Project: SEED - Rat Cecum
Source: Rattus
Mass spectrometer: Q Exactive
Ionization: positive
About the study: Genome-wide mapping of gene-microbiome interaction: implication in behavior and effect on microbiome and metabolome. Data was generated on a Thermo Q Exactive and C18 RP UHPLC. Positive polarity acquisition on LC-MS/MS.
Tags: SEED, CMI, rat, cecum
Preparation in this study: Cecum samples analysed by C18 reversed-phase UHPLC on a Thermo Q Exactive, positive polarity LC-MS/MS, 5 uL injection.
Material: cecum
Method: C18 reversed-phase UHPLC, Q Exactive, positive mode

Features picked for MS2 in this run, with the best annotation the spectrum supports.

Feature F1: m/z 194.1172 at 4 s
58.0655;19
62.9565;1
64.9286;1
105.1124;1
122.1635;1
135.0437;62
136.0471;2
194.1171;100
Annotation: The ion is C11H16NO2+. Estimated probability 1.00.
Peak formulas, by exact mass: 194.1171 = C11H16NO2+ (precursor); 135.0437 = C8H7O2+ (loss of C3H9N); 58.0655 = C3H8N+ (loss of C8H8O2)
Ranked candidates for C11H16NO2 [M]+: (4-carboxyphenyl)methyl-trimethylazanium, C[N+](C)(C)Cc1ccc(C(=O)O)cc1: 0.30; other: 0.70

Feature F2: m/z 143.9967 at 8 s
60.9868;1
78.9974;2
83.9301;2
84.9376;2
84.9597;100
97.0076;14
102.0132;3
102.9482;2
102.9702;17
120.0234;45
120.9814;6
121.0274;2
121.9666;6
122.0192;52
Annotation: Not annotated.

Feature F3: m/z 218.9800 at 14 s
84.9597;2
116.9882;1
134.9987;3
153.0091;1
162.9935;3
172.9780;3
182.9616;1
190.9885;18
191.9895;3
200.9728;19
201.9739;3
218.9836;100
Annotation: No confident match or formula.

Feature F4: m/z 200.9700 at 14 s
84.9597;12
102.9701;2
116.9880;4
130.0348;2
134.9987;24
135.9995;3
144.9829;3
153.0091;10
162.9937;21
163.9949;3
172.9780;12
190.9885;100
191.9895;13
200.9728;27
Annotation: Unknown.

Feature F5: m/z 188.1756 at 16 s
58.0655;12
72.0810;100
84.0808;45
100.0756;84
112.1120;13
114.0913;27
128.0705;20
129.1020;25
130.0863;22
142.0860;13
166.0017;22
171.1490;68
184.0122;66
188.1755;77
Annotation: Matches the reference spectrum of N1-Acetylspermidine. Formula C9H21N3O, ion [M+H]+, structure CC(=O)NCCCNCCCCN.
Peak formulas, by exact mass: 188.1755 = C9H22N3O+ (precursor); 171.1490 = C9H19N2O+ (loss of NH3); 129.1020 = C6H13N2O+ from *CNCCCNC(C)=O; 114.0913 = C6H12NO+ (loss of C3H10N2); 112.1120 = C7H14N+ (loss of C2H8N2O); 100.0756 = C5H10NO+ from *CCCNC(C)=O; 84.0808 = C5H10N+ (loss of C4H12N2O); 72.0810 = C4H10N+ from *CCCCN; 58.0655 = C3H8N+ (loss of C6H14N2O)

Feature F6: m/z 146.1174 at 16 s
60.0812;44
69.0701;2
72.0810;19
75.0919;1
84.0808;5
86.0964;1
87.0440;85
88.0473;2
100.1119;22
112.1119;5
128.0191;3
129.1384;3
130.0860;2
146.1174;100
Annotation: The ion is C7H16NO2+. Estimated probability 1.00.
Peak formulas, by exact mass: 146.1174 = C7H16NO2+ (precursor); 100.1119 = C6H14N+ (loss of CH2O2); 87.0440 = C4H7O2+ (loss of C3H9N); 84.0808 = C5H10N+ (loss of C2H6O2); 72.0810 = C4H10N+ (loss of C3H6O2); 60.0812 = C3H10N+ (loss of C4H6O2)

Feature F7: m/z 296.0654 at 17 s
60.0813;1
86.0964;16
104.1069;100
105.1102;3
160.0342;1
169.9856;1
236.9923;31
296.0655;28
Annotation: Best structure, with high confidence: Glycero-3-phosphocholine, C[N+](C)(C)CCOP(=O)([O-])OCC(O)CO (C8H20NO6P, [M+K]+). Estimated probability 0.95.
Peak formulas, by exact mass: 296.0655 = C8H20KNO6P+ (precursor); 236.9923 = C5H11KO6P+ from *CCOP(=O)([O-])OCC(O)CO; 104.1069 = C5H14NO+ choline; 86.0964 = C5H12N+
Ranked candidates for C8H20NO6P [M+K]+: Glycero-3-phosphocholine, C[N+](C)(C)CCOP(=O)([O-])OCC(O)CO: 0.95; other: 0.05

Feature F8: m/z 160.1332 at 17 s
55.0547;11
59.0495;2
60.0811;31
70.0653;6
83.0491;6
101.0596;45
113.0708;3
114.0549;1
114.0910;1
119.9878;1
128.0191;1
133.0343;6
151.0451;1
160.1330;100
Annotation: The ion is C8H18NO2+. Estimated probability 1.00.
Peak formulas, by exact mass: 160.1330 = C8H18NO2+ (precursor); 101.0596 = C5H9O2+ (loss of C3H9N); 83.0491 = C5H7O+ (loss of C3H11NO); 70.0653 = C4H8N+ (loss of C4H10O2); 60.0811 = C3H10N+ (loss of C5H8O2); 59.0495 = C3H7O+ (loss of C5H11NO); 55.0547 = C4H7+ (loss of C4H11NO2)

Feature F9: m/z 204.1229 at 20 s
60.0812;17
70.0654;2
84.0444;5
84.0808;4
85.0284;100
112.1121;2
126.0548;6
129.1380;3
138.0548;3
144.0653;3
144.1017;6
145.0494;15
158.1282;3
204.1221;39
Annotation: The ion is C9H18NO4+. Estimated probability 1.00.
Peak formulas, by exact mass: 204.1221 = C9H18NO4+ (precursor); 145.0494 = C6H9O4+ (loss of C3H9N); 144.1017 = C7H14NO2+ (loss of C2H4O2); 126.0548 = C6H8NO2+ (loss of C3H10O2); 85.0284 = C4H5O2+ (loss of C5H13NO2); 84.0808 = C5H10N+ (loss of C4H8O4); 84.0444 = C4H6NO+ (loss of C5H12O3); 60.0812 = C3H10N+ (loss of C6H8O4)
Ranked candidates for C9H18NO4 [M+H]+: Acetylcarnitine, CC(=O)OC(CC(=O)O)C[N+](C)(C)C: 0.30; other: 0.70

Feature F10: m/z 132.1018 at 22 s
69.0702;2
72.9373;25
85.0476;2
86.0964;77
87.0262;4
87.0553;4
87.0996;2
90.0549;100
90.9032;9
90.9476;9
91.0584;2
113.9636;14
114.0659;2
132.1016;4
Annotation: Ion C6H14NO2+, likely [M+H]+ of C6H13NO2; structure open. Likely class: Carboxylic acids and derivatives. Estimated probability 0.99.
Peak formulas, by exact mass: 132.1016 = C6H14NO2+ (precursor); 90.0549 = C3H8NO2+ (loss of C3H6); 86.0964 = C5H12N+ (loss of CH2O2)
Ranked candidates for C6H13NO2 [M+H]+: 2-(propan-2-ylamino)propanoic acid, CC(C)NC(C)C(=O)O: 0.26; Leucine, CC(C)CC(N)C(=O)O: 0.07; other: 0.67

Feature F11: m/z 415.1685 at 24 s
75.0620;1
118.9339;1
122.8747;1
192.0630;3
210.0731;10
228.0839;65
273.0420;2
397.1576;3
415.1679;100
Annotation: Ion C16H28N2NaO9+, likely [M+Na]+ of C16H28N2O9; structure open. Estimated probability 0.98.
Peak formulas, by exact mass: 415.1679 = C16H28N2NaO9+ (precursor); 397.1576 = C16H26N2NaO8+ (loss of H2O); 228.0839 = C8H15NNaO5+ (loss of C8H13NO4); 210.0731 = C8H13NNaO4+; 192.0630 = C8H11NNaO3+
Ranked candidates for C16H28N2O9 [M+Na]+: alpha-FucpNAc-(1->3)-FucpNAc, CC(=O)NC1C(OC2C(O)C(C)OC(O)C2NC(C)=O)OC(C)C(O)C1O: 0.24; CC(=O)NC1C(C)OC(OC2C(O)C(O)OC(C)C2NC(C)=O)C(O)C1O: 0.07; CC(=O)NC1CC(O)C(CO)OC1OC1C(CO)OCC(NC(C)=O)C1O: 0.03; other: 0.66

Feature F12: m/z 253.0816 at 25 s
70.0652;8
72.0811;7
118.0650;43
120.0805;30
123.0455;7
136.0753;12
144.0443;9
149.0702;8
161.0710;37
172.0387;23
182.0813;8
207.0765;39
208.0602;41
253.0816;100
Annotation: Ion C11H13N2O5+, likely [M+H]+ of C11H12N2O5; structure open. Estimated probability 0.77.
Peak formulas, by exact mass: 253.0816 = C11H13N2O5+ (precursor); 208.0602 = C10H10NO4+ (loss of CH3NO); 207.0765 = C10H11N2O3+ (loss of CH2O2); 182.0813 = C9H12NO3+ (loss of C2HNO2); 172.0387 = C10H6NO2+ (loss of CH7NO3); 161.0710 = C9H9N2O+ (loss of C2H4O4); 149.0702 = C8H9N2O+ (loss of C3H4O4); 144.0443 = C9H6NO+ (loss of C2H7NO4); 136.0753 = C8H10NO+ (loss of C3H3NO4); 120.0805 = C8H10N+ (loss of C3H3NO5); 118.0650 = C8H8N+ (loss of C3H5NO5); 70.0652 = C4H8N+ (loss of C7H5NO5)

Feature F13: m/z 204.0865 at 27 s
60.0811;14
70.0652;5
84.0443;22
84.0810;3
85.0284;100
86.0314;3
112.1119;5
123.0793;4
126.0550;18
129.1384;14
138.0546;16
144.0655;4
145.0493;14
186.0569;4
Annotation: The ion is C8H14NO5+. Estimated probability 0.99.
Peak formulas, by exact mass: 145.0493 = C6H9O4+ (loss of C2H5NO); 138.0546 = C7H8NO2+ (loss of CH6O3); 126.0550 = C6H8NO2+ (loss of C2H6O3); 85.0284 = C4H5O2+ (loss of C4H9NO3); 84.0443 = C4H6NO+ (loss of C4H8O4); 70.0652 = C4H8N+ (loss of C4H6O5); 60.0811 = C3H10N+ (loss of C5H4O5)

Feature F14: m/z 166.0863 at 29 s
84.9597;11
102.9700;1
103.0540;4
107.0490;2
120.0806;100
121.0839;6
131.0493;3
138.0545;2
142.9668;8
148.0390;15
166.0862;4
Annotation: The ion is C9H12NO2+. Estimated probability 1.00.
Peak formulas, by exact mass: 166.0862 = C9H12NO2+ (precursor); 120.0806 = C8H10N+ (loss of CH2O2); 103.0540 = C8H7+ (loss of CH5NO2)

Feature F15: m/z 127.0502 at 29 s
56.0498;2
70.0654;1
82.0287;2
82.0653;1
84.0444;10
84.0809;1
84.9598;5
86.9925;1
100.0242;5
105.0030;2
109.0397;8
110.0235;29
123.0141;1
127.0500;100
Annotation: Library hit: Thymine; C5H6N2O2; [M+H]+; Cc1cnc(O)nc1O.
Peak formulas, by exact mass: 127.0500 = C5H7N2O2+ (precursor); 110.0235 = C5H4NO2+ (loss of NH3); 109.0397 = C5H5N2O+ (loss of H2O); 84.0444 = C4H6NO+ (loss of HNCO); 82.0287 = C4H4NO+ (loss of CH3NO); 56.0498 = C3H6N+ (loss of C2HNO2)

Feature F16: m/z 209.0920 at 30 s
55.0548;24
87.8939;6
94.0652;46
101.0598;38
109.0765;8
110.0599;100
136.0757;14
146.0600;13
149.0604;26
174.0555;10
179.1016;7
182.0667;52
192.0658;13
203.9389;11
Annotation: Best structure, with high confidence: Kynurenine, Nc1ccccc1C(=O)CC(N)C(=O)O (C10H12N2O3, [M+H]+). Estimated probability 0.90.
Peak formulas, by exact mass: 192.0658 = C10H10NO3+ (loss of NH3); 174.0555 = C10H8NO2+ (loss of H2O + NH3); 149.0604 = C9H9O2+ (loss of CH4N2O); 146.0600 = C9H8NO+ (loss of CH5NO2); 136.0757 = C8H10NO+ from *CC(=O)c1ccccc1N; 110.0599 = C6H8NO+ (loss of C4H5NO2); 109.0765 = C6H9N2+ (loss of C4H4O3); 101.0598 = C5H9O2+ (loss of C5H4N2O); 94.0652 = C6H8N+ from *c1ccccc1N; 55.0548 = C4H7+ (loss of C6H6N2O3)
Ranked candidates for C10H12N2O3 [M+H]+: Kynurenine, Nc1ccccc1C(=O)CC(N)C(=O)O: 0.90; other: 0.10

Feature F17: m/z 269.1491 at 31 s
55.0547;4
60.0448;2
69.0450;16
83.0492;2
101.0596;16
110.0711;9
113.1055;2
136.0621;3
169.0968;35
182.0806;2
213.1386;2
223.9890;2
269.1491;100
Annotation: The ion is C13H21N2O4+. This ion alone may not settle the call. Estimated probability 0.93.
Peak formulas, by exact mass: 269.1491 = C13H21N2O4+ (precursor); 182.0806 = C9H12NO3+ (loss of C4H9NO); 169.0968 = C8H13N2O2+ (loss of C5H8O2); 101.0596 = C5H9O2+ (loss of C8H12N2O2); 83.0492 = C5H7O+ (loss of C8H14N2O3); 69.0450 = C3H5N2+; 60.0448 = C2H6NO+; 55.0547 = C4H7+

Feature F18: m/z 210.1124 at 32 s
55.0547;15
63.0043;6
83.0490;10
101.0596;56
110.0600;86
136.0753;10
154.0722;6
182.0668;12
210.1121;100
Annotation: The ion is C11H16NO3+. Estimated probability 0.99.
Peak formulas, by exact mass: 210.1121 = C11H16NO3+ (precursor); 136.0753 = C8H10NO+ (loss of C3H6O2); 110.0600 = C6H8NO+ (loss of C5H8O2); 101.0596 = C5H9O2+ (loss of C6H7NO); 83.0490 = C5H7O+ (loss of C6H9NO2); 55.0547 = C4H7+ (loss of C7H9NO3)
Ranked candidates for C11H15NO3 [M+H]+: 5-(4-methyl-2-oxo-1-pyridinyl)pentanoic acid, Cc1ccn(CCCCC(=O)O)c(=O)c1: 0.06; 5-(3-methyl-2-oxo-1-pyridinyl)pentanoic acid, Cc1cccn(CCCCC(=O)O)c1=O: 0.04; other: 0.90

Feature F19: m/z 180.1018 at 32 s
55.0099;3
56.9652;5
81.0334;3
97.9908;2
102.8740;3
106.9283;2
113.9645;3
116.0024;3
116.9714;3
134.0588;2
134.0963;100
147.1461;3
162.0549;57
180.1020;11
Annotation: Ion C10H14NO2+, likely [M+H]+ of C10H13NO2; structure open. Estimated probability 0.93.
Peak formulas, by exact mass: 180.1020 = C10H14NO2+ (precursor); 134.0963 = C9H12N+ (loss of CH2O2)
Ranked candidates for C10H13NO2 [M+H]+: CC(N)(Cc1ccccc1)C(=O)O: 0.22; 3-Methyl-phenylalanine, Cc1cccc(CC(N)C(=O)O)c1: 0.06; N-Methylphenylalanine, CNC(Cc1ccccc1)C(=O)O: 0.03; other: 0.69

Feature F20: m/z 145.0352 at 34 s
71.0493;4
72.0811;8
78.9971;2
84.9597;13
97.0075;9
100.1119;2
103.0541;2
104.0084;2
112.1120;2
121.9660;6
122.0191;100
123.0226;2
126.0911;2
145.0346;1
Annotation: Unassigned.

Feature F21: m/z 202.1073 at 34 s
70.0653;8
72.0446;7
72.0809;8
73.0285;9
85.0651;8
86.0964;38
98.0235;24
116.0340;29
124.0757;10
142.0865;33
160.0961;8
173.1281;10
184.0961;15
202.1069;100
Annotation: The ion is C9H16NO4+. Estimated probability 1.00.
Peak formulas, by exact mass: 202.1069 = C9H16NO4+ (precursor); 184.0961 = C9H14NO3+ (loss of H2O); 160.0961 = C7H14NO3+ (loss of C2H2O); 142.0865 = C7H12NO2+ (loss of C2H4O2); 124.0757 = C7H10NO+ (loss of C2H6O3); 116.0340 = C4H6NO3+ (loss of C5H10O); 98.0235 = C4H4NO2+ (loss of C5H12O2); 86.0964 = C5H12N+ (loss of C4H4O4); 85.0651 = C5H9O+ (loss of C4H7NO3); 73.0285 = C3H5O2+ (loss of C6H11NO2); 72.0809 = C4H10N+ (loss of C5H6O4); 72.0446 = C3H6NO+ (loss of C6H10O3); 70.0653 = C4H8N+ (loss of C5H8O4)

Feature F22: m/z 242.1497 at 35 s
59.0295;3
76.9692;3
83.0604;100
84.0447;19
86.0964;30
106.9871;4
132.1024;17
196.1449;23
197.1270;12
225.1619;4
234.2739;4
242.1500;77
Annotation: The ion is C11H20N3O3+. Likely class: Carboxylic acids and derivatives. Estimated probability 0.99.
Peak formulas, by exact mass: 242.1500 = C11H20N3O3+ (precursor); 196.1449 = C10H18N3O+ (loss of CH2O2); 132.1024 = C6H14NO2+ (loss of C5H6N2O); 86.0964 = C5H12N+ (loss of C6H8N2O3); 84.0447 = C4H6NO+ (loss of C7H14N2O2); 83.0604 = C4H7N2+ (loss of C7H13NO3)
Ranked candidates: Gln-Leu, CC(C)CC(NC(=O)C(N)CCC(N)=O)C(=O)O as [M+H-H2O]+: 0.08; CC(C)CC1NC(=O)C(CCC(N)=O)NC1=O as [M+H]+: 0.06; Gln-Ile, CCC(C)C(NC(=O)C(N)CCC(N)=O)C(=O)O as [M+H-H2O]+: 0.03; other: 0.83

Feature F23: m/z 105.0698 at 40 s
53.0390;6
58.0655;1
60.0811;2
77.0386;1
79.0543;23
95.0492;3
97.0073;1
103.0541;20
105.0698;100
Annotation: The ion is C8H9+. Estimated probability 1.00.
Peak formulas, by exact mass: 105.0698 = C8H9+ (precursor); 79.0543 = C6H7+ (loss of C2H2); 53.0390 = C4H5+ (loss of C4H4)

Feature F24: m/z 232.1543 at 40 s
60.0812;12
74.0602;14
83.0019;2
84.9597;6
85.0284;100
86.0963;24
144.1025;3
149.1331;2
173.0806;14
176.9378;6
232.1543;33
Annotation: CAR 4:0, C11H21NO4, [M+H]+; acylcarnitine by its class-specific fragments.
Peak formulas, by exact mass: 232.1543 = C11H22NO4+ (precursor); 173.0806 = C8H13O4+ (loss of C3H9N); 86.0963 = C5H12N+ (loss of C6H10O4); 85.0284 = C4H5O2+ (loss of C7H17NO2); 74.0602 = C3H8NO+ (loss of C8H14O3); 60.0812 = C3H10N+ (loss of C8H12O4)

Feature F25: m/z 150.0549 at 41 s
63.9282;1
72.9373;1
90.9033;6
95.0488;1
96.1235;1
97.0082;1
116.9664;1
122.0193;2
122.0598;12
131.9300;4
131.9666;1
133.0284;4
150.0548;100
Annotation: The ion is C8H8NO2+. Estimated probability 1.00.
Peak formulas, by exact mass: 150.0548 = C8H8NO2+ (precursor); 133.0284 = C8H5O2+ (loss of NH3); 122.0598 = C7H8NO+ (loss of CO); 95.0488 = C6H7O+ (loss of C2HNO)

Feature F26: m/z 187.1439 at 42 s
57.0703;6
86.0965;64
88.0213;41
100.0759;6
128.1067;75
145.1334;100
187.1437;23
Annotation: Best structure, with high confidence: N-(5-acetamidopentyl)acetamide, CC(=O)NCCCCCNC(C)=O (C9H18N2O2, [M+H]+). Estimated probability 0.98.
Peak formulas, by exact mass: 187.1437 = C9H19N2O2+ (precursor); 145.1334 = C7H17N2O+ (loss of C2H2O); 128.1067 = C7H14NO+ from *CCCCCNC(C)=O; 100.0759 = C5H10NO+ from *CCCNC(C)=O; 86.0965 = C5H12N+ (loss of C4H7NO2); 57.0703 = C4H9+ (loss of C5H10N2O2)
Ranked candidates for C9H18N2O2 [M+H]+: N-(5-acetamidopentyl)acetamide, CC(=O)NCCCCCNC(C)=O: 0.98; other: 0.02

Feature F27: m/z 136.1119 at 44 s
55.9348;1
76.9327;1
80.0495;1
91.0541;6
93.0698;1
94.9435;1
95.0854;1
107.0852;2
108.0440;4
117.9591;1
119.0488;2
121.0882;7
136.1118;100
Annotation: The ion is C9H14N+. Estimated probability 1.00.
Peak formulas, by exact mass: 136.1118 = C9H14N+ (precursor); 121.0882 = C8H11N+•; 107.0852 = C8H11+ (loss of CH3N); 95.0854 = C7H11+ (loss of C2H3N); 93.0698 = C7H9+ (loss of C2H5N); 91.0541 = C7H7+ (loss of C2H7N); 80.0495 = C5H6N+ (loss of C4H8)

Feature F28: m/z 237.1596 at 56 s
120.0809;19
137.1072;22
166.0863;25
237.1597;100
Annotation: The ion is C13H21N2O2+. Estimated probability 0.98.
Peak formulas, by exact mass: 237.1597 = C13H21N2O2+ (precursor); 166.0863 = C9H12NO2+ (loss of C4H9N); 137.1072 = C8H13N2+ (loss of C5H8O2); 120.0809 = C8H10N+ (loss of C5H11NO2)

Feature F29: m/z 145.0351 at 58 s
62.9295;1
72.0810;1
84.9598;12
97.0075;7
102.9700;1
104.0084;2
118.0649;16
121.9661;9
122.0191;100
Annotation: Not annotated.

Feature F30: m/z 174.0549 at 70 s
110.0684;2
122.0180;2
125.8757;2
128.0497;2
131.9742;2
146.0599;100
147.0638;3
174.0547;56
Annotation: Ion C10H8NO2+, likely [M+H]+ of C10H7NO2; structure open. Estimated probability 0.99.
Peak formulas, by exact mass: 174.0547 = C10H8NO2+ (precursor); 146.0599 = C9H8NO+ (loss of CO)
Ranked candidates for C10H7NO2 [M+H]+: 2-quinolinecarboxylic acid, O=C(O)c1ccc2ccccc2n1: 0.43; other: 0.57
